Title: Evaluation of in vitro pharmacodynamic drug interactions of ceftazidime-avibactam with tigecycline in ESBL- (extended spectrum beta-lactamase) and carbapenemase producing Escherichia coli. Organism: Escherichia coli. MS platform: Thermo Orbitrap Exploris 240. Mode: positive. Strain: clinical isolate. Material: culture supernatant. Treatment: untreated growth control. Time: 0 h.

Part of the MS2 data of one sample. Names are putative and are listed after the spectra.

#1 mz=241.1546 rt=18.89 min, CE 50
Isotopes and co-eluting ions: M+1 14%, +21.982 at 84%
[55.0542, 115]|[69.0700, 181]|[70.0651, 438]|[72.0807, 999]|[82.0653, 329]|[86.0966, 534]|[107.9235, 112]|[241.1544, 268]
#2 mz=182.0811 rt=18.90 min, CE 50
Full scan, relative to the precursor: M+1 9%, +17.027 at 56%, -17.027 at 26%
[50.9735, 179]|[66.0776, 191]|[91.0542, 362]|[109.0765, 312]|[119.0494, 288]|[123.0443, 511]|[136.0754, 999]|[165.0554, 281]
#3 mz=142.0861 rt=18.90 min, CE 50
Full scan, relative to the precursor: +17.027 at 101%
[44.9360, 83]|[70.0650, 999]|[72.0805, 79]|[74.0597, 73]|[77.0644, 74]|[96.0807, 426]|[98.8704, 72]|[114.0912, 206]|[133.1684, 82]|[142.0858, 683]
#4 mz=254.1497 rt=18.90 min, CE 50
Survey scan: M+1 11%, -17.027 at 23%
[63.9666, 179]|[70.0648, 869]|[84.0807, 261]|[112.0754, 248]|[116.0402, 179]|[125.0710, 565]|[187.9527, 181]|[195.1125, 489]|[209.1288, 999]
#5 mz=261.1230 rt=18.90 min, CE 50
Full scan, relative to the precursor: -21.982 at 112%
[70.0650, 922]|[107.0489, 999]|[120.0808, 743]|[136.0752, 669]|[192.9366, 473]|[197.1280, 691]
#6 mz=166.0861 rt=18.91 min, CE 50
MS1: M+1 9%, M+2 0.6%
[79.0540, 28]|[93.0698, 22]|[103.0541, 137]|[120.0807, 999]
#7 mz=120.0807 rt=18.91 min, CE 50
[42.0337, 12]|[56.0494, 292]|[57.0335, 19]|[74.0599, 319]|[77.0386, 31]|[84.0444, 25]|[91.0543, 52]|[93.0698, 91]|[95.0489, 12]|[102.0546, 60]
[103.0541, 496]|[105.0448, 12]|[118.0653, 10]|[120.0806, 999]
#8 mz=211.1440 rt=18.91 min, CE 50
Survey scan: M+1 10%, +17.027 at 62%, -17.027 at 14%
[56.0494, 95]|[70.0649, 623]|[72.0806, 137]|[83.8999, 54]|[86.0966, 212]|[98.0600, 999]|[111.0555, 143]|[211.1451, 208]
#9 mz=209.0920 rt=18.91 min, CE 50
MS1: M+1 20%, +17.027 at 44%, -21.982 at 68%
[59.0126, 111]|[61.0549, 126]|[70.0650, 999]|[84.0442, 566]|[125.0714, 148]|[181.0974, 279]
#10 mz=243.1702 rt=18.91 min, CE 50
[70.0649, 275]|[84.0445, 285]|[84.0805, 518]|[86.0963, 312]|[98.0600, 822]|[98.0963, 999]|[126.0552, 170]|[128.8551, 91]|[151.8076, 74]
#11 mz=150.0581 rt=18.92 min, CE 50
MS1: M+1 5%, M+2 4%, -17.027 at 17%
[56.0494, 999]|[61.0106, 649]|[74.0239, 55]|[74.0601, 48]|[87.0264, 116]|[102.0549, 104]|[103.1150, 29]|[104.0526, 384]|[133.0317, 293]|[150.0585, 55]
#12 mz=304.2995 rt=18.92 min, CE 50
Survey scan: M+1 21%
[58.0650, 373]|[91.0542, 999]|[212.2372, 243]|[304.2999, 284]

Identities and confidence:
1 (241.1546): The ion is C12H21N2O3+.
Fragment ions: 55.0542 C4H7+ | 69.0700 C5H9+ | 70.0651 C4H8N+ | 72.0807 C4H10N+ | 82.0653 C5H8N+ | 86.0966 C5H12N+ | 241.1544 precursor
2 (182.0811): Level 3: C9H11NO3 | [M+H]+ | Tyrosine or isomer | NC(Cc1ccc(O)cc1)C(=O)O.
Fragment ions: 91.0542 C7H7+ (C2H5NO3 lost) | 119.0494 C8H7O+ (CH5NO2 lost) | 123.0443 C7H7O2+ (C2H5NO lost) | 136.0754 C8H10NO+ (CH2O2 lost) | 165.0554 C9H9O3+ (NH3 lost)
3 (142.0861): The ion is C7H12NO2+. Estimated probability 1.00.
Fragment ions: 70.0650 C4H8N+ (C3H4O2 lost) | 72.0805 C4H10N+ (C3H2O2 lost) | 74.0597 C3H8NO+ (C4H4O lost) | 96.0807 C6H10N+ (CH2O2 lost) | 114.0912 C6H12NO+ (CO lost) | 142.0858 precursor
4 (254.1497): The ion is C12H20N3O3+. Estimated probability 0.92.
Fragment ions: 70.0648 C4H8N+ | 84.0807 C5H10N+ | 112.0754 C6H10NO+ | 125.0710 C6H9N2O+ | 195.1125 C10H15N2O2+ (C2H5NO lost) | 209.1288 C11H17N2O2+ (CH3NO lost)
5 (261.1230): [M+H]+ of C14H16N2O3: cyclo(tyrosyl-prolyl), O=C1NC(Cc2ccc(O)cc2)C(=O)N2CCCC12, or an isomer much like it. Class: Carboxylic acids and derivatives. Estimated probability 0.90.
Chance of each structure for C14H16N2O3 [M+H]+: cyclo(tyrosyl-prolyl), O=C1NC(Cc2ccc(O)cc2)C(=O)N2CCCC12: 0.45 | other: 0.55
Fragment ions: 70.0650 C4H8N+ | 107.0489 C7H7O+ | 120.0808 C8H10N+ | 136.0752 C8H10NO+
6 (166.0861): Neutral formula C9H11NO2 ([M+H]+); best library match Phenylalanine, SMILES NC(Cc1ccccc1)C(=O)O.
Fragment ions: 79.0540 C6H7+ (C3H5NO2 lost) | 93.0698 C7H9+ (C2H3NO2 lost) | 103.0541 C8H7+ (CH5NO2 lost) | 120.0807 C8H10N+ (CH2O2 lost)
7 (120.0807): The ion is C8H10N+. Possibly formed in the source. Estimated probability 1.00.
Fragment ions: 56.0494 C3H6N+ (C5H4 lost) | 77.0386 C6H5+ (C2H5N lost) | 91.0543 C7H7+ (CH3N lost) | 93.0698 C7H9+ (HCN lost) | 103.0541 C8H7+ (NH3 lost) | 120.0806 precursor
8 (211.1440): The ion is C11H19N2O2+.
Fragment ions: 56.0494 C3H6N+ | 70.0649 C4H8N+ | 72.0806 C4H10N+ | 86.0966 C5H12N+ | 98.0600 C5H8NO+ | 111.0555 C5H7N2O+ | 211.1451 precursor
9 (209.0920): The ion is C10H13N2O3+.
Chance of each structure: 1,7-diazatricyclo[7.3.0.03,7]dodecane-2,6,8-trione, O=C1C2CCC(=O)N2C(=O)C2CCCN12 as [M+H]+: 0.21 | Cyclo(Pro-Glu), O=C(O)CCC1NC(=O)C2CCCN2C1=O as [M+H-H2O]+: 0.10 | PyroGlu-Pro, O=C1CCC(C(=O)N2CCCC2C(=O)O)N1 as [M+H-H2O]+: 0.06 | other: 0.63
Fragment ions: 59.0126 C2H3O2+ | 70.0650 C4H8N+ | 84.0442 C4H6NO+ | 125.0714 C6H9N2O+ (C4H4O2 lost) | 181.0974 C9H13N2O2+ (CO lost)
10 (243.1702): The ion is C12H23N2O3+.
Fragment ions: 70.0649 C4H8N+ | 84.0445 C4H6NO+ | 84.0805 C5H10N+ | 86.0963 C5H12N+ | 98.0600 C5H8NO+ | 98.0963 C6H12N+ | 126.0552 C6H8NO2+
11 (150.0581): [M+H]+, C5H11NO2S, CSCCC(N)C(=O)O, Methionine [level 2].
Fragment ions: 56.0494 C3H6N+ (C2H6O2S lost) | 61.0106 C2H5S+ (C3H7NO2 lost) | 74.0239 C2H4NO2+ (C3H8S lost) | 74.0601 C3H8NO+ (C2H4OS lost) | 87.0264 C4H7S+ (CH5NO2 lost) | 102.0549 C4H8NO2+ (CH4S lost) | 104.0526 C4H10NS+ (CH2O2 lost) | 133.0317 C5H9O2S+ (NH3 lost) | 150.0585 precursor
12 (304.2995): The ion is C21H38N+.
Fragment ions: 58.0650 C3H8N+ | 91.0542 C7H7+ | 212.2372 C14H30N+ (C7H8 lost) | 304.2999 precursor
